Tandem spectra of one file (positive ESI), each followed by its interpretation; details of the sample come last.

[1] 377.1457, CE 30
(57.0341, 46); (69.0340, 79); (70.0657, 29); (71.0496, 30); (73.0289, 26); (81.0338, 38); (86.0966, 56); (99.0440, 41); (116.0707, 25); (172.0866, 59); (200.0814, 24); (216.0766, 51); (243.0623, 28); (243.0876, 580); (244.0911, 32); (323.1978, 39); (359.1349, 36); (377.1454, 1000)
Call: C17H20N4O6, [M+H]+: Riboflavin or an isomer (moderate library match). Cc1cc2nc3c(O)nc(=O)nc-3n(CC(O)C(O)C(O)CO)c2cc1C. RT = 350 s.
Peaks:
  377.1454 C17H21N4O6+ (precursor)
  359.1349 C17H19N4O5+ (H2O lost)
  243.0876 C12H11N4O2+
  216.0766 C11H10N3O2+
  200.0814 C11H10N3O+
  172.0866 C10H10N3+
  99.0440 C5H7O2+
  81.0338 C5H5O+
  73.0289 C3H5O2+
  71.0496 C4H7O+
  69.0340 C4H5O+
  57.0341 C3H5O+

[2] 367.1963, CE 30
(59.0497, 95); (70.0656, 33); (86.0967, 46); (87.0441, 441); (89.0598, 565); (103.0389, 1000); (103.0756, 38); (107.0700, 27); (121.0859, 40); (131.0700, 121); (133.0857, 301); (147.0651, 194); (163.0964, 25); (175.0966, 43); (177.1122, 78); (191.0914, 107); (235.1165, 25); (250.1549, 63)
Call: Ion C16H31O9+, likely [M+H]+ of C16H30O9; structure open. RT = 350 s.
Candidates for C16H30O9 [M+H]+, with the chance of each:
  O=C1COCCOCCOCCOCCOCCOCCOCCO1 (in silico): 17%
  other: 83%
Peaks:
  191.0914 C8H15O5+
  177.1122 C8H17O4+
  175.0966 C8H15O4+
  147.0651 C6H11O4+
  131.0700 C6H11O3+
  103.0389 C4H7O3+
  89.0598 C4H9O2+
  87.0441 C4H7O2+
  59.0497 C3H7O+

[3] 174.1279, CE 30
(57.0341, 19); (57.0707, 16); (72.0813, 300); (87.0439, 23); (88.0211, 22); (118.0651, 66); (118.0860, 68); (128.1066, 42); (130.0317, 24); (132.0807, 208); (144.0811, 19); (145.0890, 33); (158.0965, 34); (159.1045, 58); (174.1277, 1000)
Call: Ion C12H16N+, likely [M+H]+ of C12H15N; structure open. RT = 353 s.
Candidates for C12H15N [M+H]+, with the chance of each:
  2,2,4-Trimethyl-1,2-dihydroquinoline, CC1=CC(C)(C)Nc2ccccc21: 30%
  other: 70%
Peaks:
  174.1277 C12H16N+ (precursor)
  159.1045 C11H13N+•
  158.0965 C11H12N+ (CH4 lost)
  145.0890 C10H11N+•
  144.0811 C10H10N+ (C2H6 lost)
  132.0807 C9H10N+ (C3H6 lost)
  118.0651 C8H8N+ (C4H8 lost)
  72.0813 C4H10N+
  57.0707 C4H9+

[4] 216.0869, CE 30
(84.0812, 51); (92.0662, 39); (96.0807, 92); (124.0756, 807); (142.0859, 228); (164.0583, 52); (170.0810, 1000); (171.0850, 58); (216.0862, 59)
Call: Ion C9H14NO5+, likely [M+H]+ of C9H13NO5; structure open. RT = 355 s.
Candidates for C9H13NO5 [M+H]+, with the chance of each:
  CCC(C(=O)O)N1C(=O)CCC1C(=O)O (in silico): 20%
  other: 80%
Peaks:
  216.0862 C9H14NO5+ (precursor)
  170.0810 C8H12NO3+ (CH2O2 lost)
  142.0859 C7H12NO2+ (C2H2O3 lost)
  124.0756 C7H10NO+ (C2H4O4 lost)
  96.0807 C6H10N+
  84.0812 C5H10N+

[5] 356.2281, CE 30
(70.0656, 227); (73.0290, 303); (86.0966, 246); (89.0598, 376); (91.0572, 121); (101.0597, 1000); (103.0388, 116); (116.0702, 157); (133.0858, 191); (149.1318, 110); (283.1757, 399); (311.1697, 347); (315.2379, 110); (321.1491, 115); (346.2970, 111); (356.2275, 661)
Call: Composition C15H34NO8+; not identified further. RT = 357 s.
Peaks:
  356.2275 C15H34NO8+ (precursor)
  311.1697 C13H27O8+ (C2H7N lost)
  283.1757 C12H27O7+ (C3H7NO lost)
  149.1318 C11H17+
  103.0388 C4H7O3+
  101.0597 C5H9O2+
  89.0598 C4H9O2+
  73.0290 C3H5O2+

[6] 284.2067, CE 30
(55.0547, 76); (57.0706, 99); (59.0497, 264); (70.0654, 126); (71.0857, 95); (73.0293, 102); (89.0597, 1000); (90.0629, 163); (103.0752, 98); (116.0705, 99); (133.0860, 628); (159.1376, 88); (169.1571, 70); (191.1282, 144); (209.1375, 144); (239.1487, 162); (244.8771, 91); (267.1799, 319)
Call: Ion C12H30NO6+, likely [M+NH4]+ of C12H26O6; structure open. RT = 358 s.
Candidates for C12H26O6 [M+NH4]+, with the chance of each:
  CC(CO)OCC(C)OCCOCCOCCO (in silico): 5%
  CC(O)COC(C)COCCOCCOCCO (in silico): 5%
  COCCOCCOCCOCCOC(C)CO: 3%
  other: 87%
Peaks:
  267.1799 C12H27O6+ (NH3 lost)
  239.1487 C10H23O6+ (C2H7N lost)
  209.1375 C9H21O5+ (C3H9NO lost)
  191.1282 C9H19O4+ (C3H11NO2 lost)
  159.1376 C9H19O2+
  103.0752 C5H11O2+
  89.0597 C4H9O2+
  73.0293 C3H5O2+
  71.0857 C5H11+
  59.0497 C3H7O+
  57.0706 C4H9+
  55.0547 C4H7+

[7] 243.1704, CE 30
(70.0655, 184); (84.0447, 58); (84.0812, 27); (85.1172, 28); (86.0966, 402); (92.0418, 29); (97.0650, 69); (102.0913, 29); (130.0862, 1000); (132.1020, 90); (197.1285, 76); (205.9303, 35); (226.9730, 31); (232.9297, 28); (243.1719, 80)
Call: Ion C12H23N2O3+, likely [M+H]+ of C12H22N2O3; structure open. RT = 360 s.
Peaks:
  243.1719 C12H23N2O3+ (precursor)
  197.1285 C10H17N2O2+ (C2H6O lost)
  132.1020 C6H14NO2+
  130.0862 C6H12NO2+
  97.0650 C6H9O+
  86.0966 C5H12N+
  84.0447 C4H6NO+
  70.0655 C4H8N+

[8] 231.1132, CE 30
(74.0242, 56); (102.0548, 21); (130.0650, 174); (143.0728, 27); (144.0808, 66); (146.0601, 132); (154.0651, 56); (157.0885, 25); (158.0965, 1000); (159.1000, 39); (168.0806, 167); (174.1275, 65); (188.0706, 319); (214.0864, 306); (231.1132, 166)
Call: Level 2: Tetrahydroharman-3-carboxylic acid | C13H14N2O2 | [M+H]+ | CC1NC(C(=O)O)Cc2c1[nH]c1ccccc21. RT = 361 s.
Peaks:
  231.1132 C13H15N2O2+ (precursor)
  214.0864 C13H12NO2+ (NH3 lost)
  188.0706 C11H10NO2+ (C2H5N lost)
  168.0806 C12H10N+ (CH5NO2 lost)
  158.0965 C11H12N+ (C2H3NO2 lost)
  154.0651 C11H8N+ (C2H7NO2 lost)
  146.0601 C9H8NO+ (C4H7NO lost)
  144.0808 C10H10N+ (C3H5NO2 lost)
  130.0650 C9H8N+ indolylmethyl (quinolinium)
  102.0548 C4H8NO2+
  74.0242 C2H4NO2+

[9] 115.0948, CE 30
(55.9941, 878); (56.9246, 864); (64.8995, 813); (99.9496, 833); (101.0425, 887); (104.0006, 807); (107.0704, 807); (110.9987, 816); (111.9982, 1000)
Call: No annotation. RT = 364 s

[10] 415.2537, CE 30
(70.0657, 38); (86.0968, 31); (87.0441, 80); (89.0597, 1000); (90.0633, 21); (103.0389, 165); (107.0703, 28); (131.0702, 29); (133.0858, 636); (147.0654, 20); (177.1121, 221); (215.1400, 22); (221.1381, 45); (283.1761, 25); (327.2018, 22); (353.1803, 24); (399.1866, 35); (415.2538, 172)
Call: Level 3: C18H38O10 | [M+H]+ | Nonaethylene glycol or isomer | OCCOCCOCCOCCOCCOCCOCCOCCOCCO. RT = 365 s.
Peaks:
  415.2538 C18H39O10+ (precursor)
  327.2018 C14H31O8+ (C4H8O2 lost)
  283.1761 C12H27O7+
  221.1381 C10H21O5+
  177.1121 C8H17O4+
  131.0702 C6H11O3+
  107.0703 C4H11O3+
  89.0597 C4H9O2+
  87.0441 C4H7O2+

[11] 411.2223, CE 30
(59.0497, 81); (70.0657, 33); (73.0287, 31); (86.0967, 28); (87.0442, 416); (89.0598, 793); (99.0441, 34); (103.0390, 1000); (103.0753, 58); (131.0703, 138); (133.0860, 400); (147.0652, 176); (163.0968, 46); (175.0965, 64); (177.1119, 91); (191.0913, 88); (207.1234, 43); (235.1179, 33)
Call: Ion C18H35O10+, likely [M+H]+ of C18H34O10; structure open. RT = 371 s.
Candidates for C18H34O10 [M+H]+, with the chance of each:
  O=C1COCCOCCOCCOCCOCCOCCOCCOCCO1 (in silico): 15%
  other: 85%
Peaks:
  207.1234 C9H19O5+
  191.0913 C8H15O5+
  177.1119 C8H17O4+
  175.0965 C8H15O4+
  163.0968 C7H15O4+
  147.0652 C6H11O4+
  131.0703 C6H11O3+
  103.0753 C5H11O2+
  103.0390 C4H7O3+
  89.0598 C4H9O2+
  87.0442 C4H7O2+
  59.0497 C3H7O+

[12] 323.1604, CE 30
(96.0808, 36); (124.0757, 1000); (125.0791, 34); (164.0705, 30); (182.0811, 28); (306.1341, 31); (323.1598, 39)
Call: Composition C16H23N2O5+; not identified further. RT = 378 s.
Peaks:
  323.1598 C16H23N2O5+ (precursor)
  124.0757 C7H10NO+

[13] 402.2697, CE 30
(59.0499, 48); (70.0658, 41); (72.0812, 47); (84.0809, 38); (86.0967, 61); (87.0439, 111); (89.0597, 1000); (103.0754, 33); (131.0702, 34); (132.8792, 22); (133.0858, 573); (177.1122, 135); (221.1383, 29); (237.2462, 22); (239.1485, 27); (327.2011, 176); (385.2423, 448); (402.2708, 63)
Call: Ion C17H40NO9+, likely [M+NH4]+ of C17H36O9; structure open. RT = 383 s.
Candidates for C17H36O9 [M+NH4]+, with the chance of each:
  COCCOCCOCCOCCOCCOCCOCCOCCO: 23%
  OCCOCCOCCOCCCOCCOCCOCCOCCO (in silico): 6%
  OCCOCCOCCCOCCOCCOCCOCCOCCO (in silico): 3%
  other: 68%
Peaks:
  402.2708 C17H40NO9+ (precursor)
  385.2423 C17H37O9+ (NH3 lost)
  327.2011 C14H31O8+ (C3H9NO lost)
  177.1122 C8H17O4+
  89.0597 C4H9O2+
  87.0439 C4H7O2+
  59.0499 C3H7O+

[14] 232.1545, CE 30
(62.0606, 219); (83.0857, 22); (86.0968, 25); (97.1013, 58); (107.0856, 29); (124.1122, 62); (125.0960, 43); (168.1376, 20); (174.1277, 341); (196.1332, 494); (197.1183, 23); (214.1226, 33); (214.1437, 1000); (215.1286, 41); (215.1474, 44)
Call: Composition C11H22NO4+; not identified further. RT = 383 s.
Peaks:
  215.1286 C11H19O4+ (NH3 lost)
  214.1437 C11H20NO3+ (H2O lost)
  196.1332 C11H18NO2+ (2 H2O lost)
  125.0960 C8H13O+
  124.1122 C8H14N+
  97.1013 C7H13+
  62.0606 C2H8NO+

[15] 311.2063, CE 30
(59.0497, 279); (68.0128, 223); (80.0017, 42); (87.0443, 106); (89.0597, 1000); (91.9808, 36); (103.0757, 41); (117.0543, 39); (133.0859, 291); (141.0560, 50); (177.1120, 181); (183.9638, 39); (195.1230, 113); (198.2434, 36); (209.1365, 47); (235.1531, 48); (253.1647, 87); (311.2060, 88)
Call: Ion C14H31O7+, likely [M+H]+ of C14H30O7; structure open. RT = 383 s.
Candidates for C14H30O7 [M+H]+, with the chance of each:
  CC(O)COC(C)COCCOCCOCCOCCO (in silico): 8%
  CC(CO)OCC(C)OCCOCCOCCOCCO (in silico): 7%
  CC(O)COCCOCCOCCOCCOCC(C)O (in silico): 3%
  other: 82%
Peaks:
  311.2060 C14H31O7+ (precursor)
  253.1647 C11H25O6+ (C3H6O lost)
  235.1531 C11H23O5+ (C3H8O2 lost)
  195.1230 C8H19O5+
  177.1120 C8H17O4+
  103.0757 C5H11O2+
  89.0597 C4H9O2+
  87.0443 C4H7O2+
  59.0497 C3H7O+

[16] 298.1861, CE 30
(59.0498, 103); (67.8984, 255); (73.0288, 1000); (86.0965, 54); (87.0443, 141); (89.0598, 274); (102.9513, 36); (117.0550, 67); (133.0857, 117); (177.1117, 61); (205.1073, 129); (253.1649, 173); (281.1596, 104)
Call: Composition C12H28NO7+; not identified further. RT = 384 s.
Peaks:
  281.1596 C12H25O7+ (NH3 lost)
  253.1649 C11H25O6+ (CH3NO lost)
  205.1073 C9H17O5+ (C3H11NO2 lost)
  177.1117 C8H17O4+
  117.0550 C5H9O3+
  89.0598 C4H9O2+
  87.0443 C4H7O2+
  73.0288 C3H5O2+
  59.0498 C3H7O+

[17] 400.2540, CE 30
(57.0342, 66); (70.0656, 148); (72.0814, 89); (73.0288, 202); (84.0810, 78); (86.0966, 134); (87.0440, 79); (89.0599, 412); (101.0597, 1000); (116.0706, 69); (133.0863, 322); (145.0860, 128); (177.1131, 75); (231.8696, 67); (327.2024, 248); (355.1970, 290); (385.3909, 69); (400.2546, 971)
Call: Ion C17H38NO9+, likely [M+NH4]+ of C17H34O9; structure open. RT = 384 s.
Candidates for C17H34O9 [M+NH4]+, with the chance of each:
  OCCOCCOCCOCCOCCOCCOCCOCC1CO1: 8%
  CCC(=O)OCCOCCOCCOCCOCCOCCOCCO (in silico): 6%
  CCOC(=O)CCOCCOCCOCCOCCOCCOCCO: 4%
  O=CCCOCCOCCOCCOCCOCCOCCOCCO (in silico): 4%
  CC(=O)COCCOCCOCCOCCOCCOCCOCCO (in silico): 3%
  other: 75%
Peaks:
  400.2546 C17H38NO9+ (precursor)
  355.1970 C15H31O9+ (C2H7N lost)
  327.2024 C14H31O8+ (C3H7NO lost)
  145.0860 C7H13O3+
  101.0597 C5H9O2+
  89.0599 C4H9O2+
  87.0440 C4H7O2+
  73.0288 C3H5O2+
  57.0342 C3H5O+

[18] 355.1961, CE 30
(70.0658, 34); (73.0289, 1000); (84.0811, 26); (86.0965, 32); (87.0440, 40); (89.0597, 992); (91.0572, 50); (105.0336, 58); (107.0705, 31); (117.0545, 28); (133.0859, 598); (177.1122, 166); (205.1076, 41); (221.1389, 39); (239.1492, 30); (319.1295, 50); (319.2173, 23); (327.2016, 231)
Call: Ion C15H31O9+, likely [M+H]+ of C15H30O9; structure open. RT = 385 s.
Candidates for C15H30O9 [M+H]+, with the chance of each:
  O=COCCOCCOCCOCCOCCOCCOCCO (in silico): 22%
  other: 78%
Peaks:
  327.2016 C14H31O8+ (CO lost)
  205.1076 C9H17O5+
  177.1122 C8H17O4+
  105.0336 C7H5O+
  89.0597 C4H9O2+
  87.0440 C4H7O2+
  73.0289 C3H5O2+

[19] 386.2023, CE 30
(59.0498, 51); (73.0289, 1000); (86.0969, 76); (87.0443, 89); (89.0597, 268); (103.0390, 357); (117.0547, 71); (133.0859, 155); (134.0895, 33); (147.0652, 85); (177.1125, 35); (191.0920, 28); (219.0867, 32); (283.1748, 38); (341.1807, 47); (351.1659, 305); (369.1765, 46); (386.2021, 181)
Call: Ion C15H32NO10+, likely [M+NH4]+ of C15H28O10; structure open. RT = 385 s.
Candidates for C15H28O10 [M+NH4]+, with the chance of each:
  O=COCCOCCOCCOCCOCCOCCOCC(=O)O (in silico): 17%
  O=COC(=O)COCCOCCOCCOCCOCCOCCO (in silico): 4%
  other: 79%
Peaks:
  386.2021 C15H32NO10+ (precursor)
  369.1765 C15H29O10+ (NH3 lost)
  351.1659 C15H27O9+ (H2O + NH3 lost)
  341.1807 C14H29O9+ (CH3NO lost)
  147.0652 C6H11O4+
  117.0547 C5H9O3+
  103.0390 C4H7O3+
  89.0597 C4H9O2+
  87.0443 C4H7O2+
  73.0289 C3H5O2+
  59.0498 C3H7O+

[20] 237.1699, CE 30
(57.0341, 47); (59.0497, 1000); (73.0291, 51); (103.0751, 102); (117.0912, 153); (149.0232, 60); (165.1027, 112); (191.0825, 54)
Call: Ion C11H25O5+, likely [M+H]+ of C11H24O5; structure open. RT = 386 s.
Peaks:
  117.0912 C6H13O2+
  103.0751 C5H11O2+
  73.0291 C3H5O2+
  59.0497 C3H7O+
  57.0341 C3H5O+

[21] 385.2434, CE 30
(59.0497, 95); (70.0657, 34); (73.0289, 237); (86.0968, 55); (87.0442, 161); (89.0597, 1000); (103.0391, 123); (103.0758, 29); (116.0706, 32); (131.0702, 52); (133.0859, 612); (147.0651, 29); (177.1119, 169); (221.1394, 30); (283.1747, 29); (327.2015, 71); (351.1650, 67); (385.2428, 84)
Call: Ion C17H37O9+, likely [M+H]+ of C17H36O9; structure open. RT = 387 s.
Candidates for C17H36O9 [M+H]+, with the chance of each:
  COCCOCCOCCOCCOCCOCCOCCOCCO: 15%
  CC(CO)OCCOCCOCCOCCOCCOCCOCCO (in silico): 8%
  CC(O)COCCOCCOCCOCCOCCOCCOCCO: 5%
  OCCCOCCOCCOCCOCCOCCOCCOCCO (in silico): 3%
  other: 69%
Peaks:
  385.2428 C17H37O9+ (precursor)
  327.2015 C14H31O8+ (C3H6O lost)
  177.1119 C8H17O4+
  131.0702 C6H11O3+
  103.0391 C4H7O3+
  89.0597 C4H9O2+
  87.0442 C4H7O2+
  73.0289 C3H5O2+
  59.0497 C3H7O+

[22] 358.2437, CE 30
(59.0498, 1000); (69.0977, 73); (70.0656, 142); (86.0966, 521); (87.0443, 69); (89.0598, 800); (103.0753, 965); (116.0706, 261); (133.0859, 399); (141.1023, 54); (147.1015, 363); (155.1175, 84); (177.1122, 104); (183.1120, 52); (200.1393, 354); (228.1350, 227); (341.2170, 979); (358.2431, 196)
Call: Composition C15H36NO8+; not identified further. Class: Organooxygen compounds. RT = 388 s.
Peaks:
  358.2431 C15H36NO8+ (precursor)
  341.2170 C15H33O8+ (NH3 lost)
  177.1122 C8H17O4+
  147.1015 C7H15O3+
  103.0753 C5H11O2+
  89.0598 C4H9O2+
  87.0443 C4H7O2+
  59.0498 C3H7O+

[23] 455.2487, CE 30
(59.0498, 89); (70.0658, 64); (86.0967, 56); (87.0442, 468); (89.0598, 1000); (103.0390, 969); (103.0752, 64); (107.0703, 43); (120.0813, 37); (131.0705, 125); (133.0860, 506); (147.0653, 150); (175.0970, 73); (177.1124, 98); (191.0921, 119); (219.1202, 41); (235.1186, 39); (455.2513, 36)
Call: Composition C20H39O11+; not identified further. RT = 390 s.
Candidates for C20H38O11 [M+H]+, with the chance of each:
  O=C1COCCOCCOCCOCCOCCOCCOCCOCCOCCO1 (in silico): 13%
  COC(=O)CCOCCOCCOCCOCCOCCOCCOCCC(=O)OC: 9%
  other: 78%
Peaks:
  455.2513 C20H39O11+ (precursor)
  191.0921 C8H15O5+
  177.1124 C8H17O4+
  175.0970 C8H15O4+
  147.0653 C6H11O4+
  131.0705 C6H11O3+
  107.0703 C4H11O3+
  103.0752 C5H11O2+
  103.0390 C4H7O3+
  89.0598 C4H9O2+
  87.0442 C4H7O2+
  59.0498 C3H7O+

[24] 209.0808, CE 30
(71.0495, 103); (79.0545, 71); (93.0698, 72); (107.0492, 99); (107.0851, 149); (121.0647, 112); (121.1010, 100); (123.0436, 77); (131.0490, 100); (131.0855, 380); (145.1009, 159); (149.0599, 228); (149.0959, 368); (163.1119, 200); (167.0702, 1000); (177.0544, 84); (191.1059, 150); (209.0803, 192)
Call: Composition C11H13O4+; not identified further. RT = 391 s.
Peaks:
  209.0803 C11H13O4+ (precursor)
  177.0544 C10H9O3+ (CH4O lost)
  167.0702 C9H11O3+ (C2H2O lost)
  149.0599 C9H9O2+ (C2H4O2 lost)
  131.0855 C10H11+ (CH2O4 lost)
  131.0490 C9H7O+ (C2H6O3 lost)
  123.0436 C7H7O2+ (C4H6O2 lost)
  121.1010 C9H13+ (C2O4 lost)
  121.0647 C8H9O+ (C3H4O3 lost)
  107.0851 C8H11+
  107.0492 C7H7O+
  93.0698 C7H9+
  79.0545 C6H7+
  71.0495 C4H7O+

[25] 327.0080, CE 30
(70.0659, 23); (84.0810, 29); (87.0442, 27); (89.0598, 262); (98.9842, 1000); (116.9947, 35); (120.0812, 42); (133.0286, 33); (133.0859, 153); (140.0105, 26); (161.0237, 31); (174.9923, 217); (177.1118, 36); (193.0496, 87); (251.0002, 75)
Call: Composition C9H19Cl3O4P+; not identified further. Class: Organic phosphoric acids and derivatives. RT = 392 s.
Candidates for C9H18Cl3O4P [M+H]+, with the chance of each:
  Tris(1-chloro-2-propyl)phosphate, CC(CCl)OP(=O)(OC(C)CCl)OC(C)CCl: 28%
  bis(1-chloropropan-2-yl) 2-chloropropyl phosphate, CC(Cl)COP(=O)(OC(C)CCl)OC(C)CCl: 5%
  Tris(2-chloropropyl) phosphate, CC(Cl)COP(=O)(OCC(C)Cl)OCC(C)Cl: 4%
  other: 63%

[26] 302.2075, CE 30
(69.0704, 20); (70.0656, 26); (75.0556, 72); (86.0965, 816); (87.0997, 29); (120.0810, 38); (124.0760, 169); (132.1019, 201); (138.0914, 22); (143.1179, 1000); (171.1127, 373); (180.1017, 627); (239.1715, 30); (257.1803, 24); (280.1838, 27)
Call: Ion C14H28N3O4+, likely [M+H]+ of C14H27N3O4; structure open. RT = 396 s.
Candidates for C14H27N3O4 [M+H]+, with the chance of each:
  Gly-Ile-Ile, CCC(C)C(NC(=O)C(NC(=O)CN)C(C)CC)C(=O)O: 7%
  Gly-Leu-Ile, CCC(C)C(NC(=O)C(CC(C)C)NC(=O)CN)C(=O)O: 4%
  Gly-Ile-Leu, CCC(C)C(NC(=O)CN)C(=O)NC(CC(C)C)C(=O)O: 3%
  other: 86%
Peaks:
  171.1127 C8H15N2O2+
  143.1179 C7H15N2O+
  132.1019 C6H14NO2+
  124.0760 C7H10NO+
  86.0965 C5H12N+
  75.0556 C2H7N2O+

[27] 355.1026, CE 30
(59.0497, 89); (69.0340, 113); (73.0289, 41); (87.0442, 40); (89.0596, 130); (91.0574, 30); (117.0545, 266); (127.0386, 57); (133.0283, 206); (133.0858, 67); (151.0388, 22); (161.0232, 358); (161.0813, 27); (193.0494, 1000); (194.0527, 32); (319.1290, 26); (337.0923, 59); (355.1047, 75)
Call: Composition C16H19O9+; not identified further. RT = 397 s.
Peaks:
  355.1047 C16H19O9+ (precursor)
  337.0923 C16H17O8+ (H2O lost)
  193.0494 C10H9O4+
  161.0232 C9H5O3+
  133.0283 C8H5O2+
  127.0386 C6H7O3+
  117.0545 C5H9O3+
  89.0596 C4H9O2+
  73.0289 C3H5O2+
  69.0340 C4H5O+
  59.0497 C3H7O+

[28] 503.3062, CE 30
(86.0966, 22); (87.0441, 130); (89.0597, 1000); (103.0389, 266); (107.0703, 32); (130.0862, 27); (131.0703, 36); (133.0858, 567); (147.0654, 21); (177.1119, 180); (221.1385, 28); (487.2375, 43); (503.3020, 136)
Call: [M+H]+, C22H46O12, OCCOCCOCCOCCOCCOCCOCCOCCOCCOCCOCCO, undecaethylene glycol [level 2]. RT = 400 s.
Peaks:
  503.3020 C22H47O12+ (precursor)
  221.1385 C10H21O5+
  177.1119 C8H17O4+
  131.0703 C6H11O3+
  107.0703 C4H11O3+
  89.0597 C4H9O2+
  87.0441 C4H7O2+

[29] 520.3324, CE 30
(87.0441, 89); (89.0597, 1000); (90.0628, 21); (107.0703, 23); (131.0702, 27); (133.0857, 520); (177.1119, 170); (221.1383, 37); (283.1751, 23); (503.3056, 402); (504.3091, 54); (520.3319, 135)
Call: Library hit: undecaethylene glycol; C22H46O12; [M+NH4]+; C(COCCOCCOCCOCCOCCOCCO)OCCOCCOCCOCCO. RT = 400 s.
Peaks:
  520.3319 C22H50NO12+ (precursor)
  503.3056 C22H47O12+ (NH3 lost)
  221.1383 C10H21O5+
  177.1119 C8H17O4+
  131.0702 C6H11O3+
  89.0597 C4H9O2+
  87.0441 C4H7O2+

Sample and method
MS platform: Thermo Scientific Q Exactive Plus
Repository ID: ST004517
